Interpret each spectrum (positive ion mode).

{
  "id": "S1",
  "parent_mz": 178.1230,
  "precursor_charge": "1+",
  "peaks": [[84.9588, 2], [91.0536, 3, "C7H7+ (C4H9NO lost)"], [114.9694, 2], [119.0480, 19, "C8H7O+ (C3H9N lost)"], [120.0538, 2], [131.0886, 3], [150.0155, 3], [152.0234, 2], [163.0319, 2], [178.1223, 100, "precursor"]]
}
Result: Composition C11H16NO+; not identified further. (p = 0.93). Retention time: 2.0 min.

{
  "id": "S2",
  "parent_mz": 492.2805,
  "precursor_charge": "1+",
  "peaks": [[175.1478, 100, "C13H19+"], [215.1788, 38, "C16H23+"], [233.1912, 51], [235.1700, 87, "C15H23O2+"], [355.2125, 63, "C19H31O6+ (C4H11NO4 lost)"], [413.2506, 58, "C22H37O7+ (CH5NO3 lost)"], [415.2369, 68], [416.2411, 27], [421.1273, 30], [426.1354, 29]]
}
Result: Composition C23H42NO10+; not identified further. (p = 0.94). Retention time: 5.4 min.

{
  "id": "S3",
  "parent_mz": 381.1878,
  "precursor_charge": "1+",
  "peaks": [[105.0691, 2, "C8H9+"], [121.1018, 3, "C9H13+"], [161.1326, 5, "C12H17+"], [261.1444, 4, "C14H22NaO3+ (C4H8O4 lost)"], [321.1677, 16, "C16H26NaO5+ (C2H4O2 lost)"], [323.1423, 4], [361.2845, 2], [379.1802, 4], [379.2895, 3], [381.1890, 100, "precursor"]]
}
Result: Ion C18H30NaO7+, likely [M+Na]+ of C18H30O7; structure open. (p = 0.90). Retention time: 4.8 min.
Ranked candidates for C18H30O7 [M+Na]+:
- 0.17 2-[6-(2,4-diacetyloxybutyl)-3-methyloxan-2-yl]ethyl acetate, CC(=O)OCCC(CC1CCC(C)C(CCOC(C)=O)O1)OC(C)=O
- 0.83 none of these

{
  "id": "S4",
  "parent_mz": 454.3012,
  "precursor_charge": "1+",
  "peaks": [[171.1375, 100, "C10H19O2+"], [172.1407, 11], [409.2805, 4, "C20H41O8+ (CH3NO lost)"], [454.3002, 16, "precursor"]]
}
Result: Ion C21H44NO9+, likely [M+NH4]+ of C21H40O9; structure open. (p = 0.93). Retention time: 5.5 min.
Ranked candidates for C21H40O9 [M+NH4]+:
- 0.26 CCCCCCCC(=O)OCCOCCOCCOCCOCCOCC(=O)OC
- 0.24 CCCCCCCC(=O)OCCOCCOCCOCCOCCOCCC(=O)O
- 0.50 none of these

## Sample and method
Species: Homo sapiens
Acquired on: maXis impact HD
Extract: 90% ethanol-water
Method: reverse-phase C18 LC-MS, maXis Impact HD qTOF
Material: stool (fecal swab)
Title: American Gut Phase 1 - Metabolomics
Keywords: human, stool, fecal, metabolome
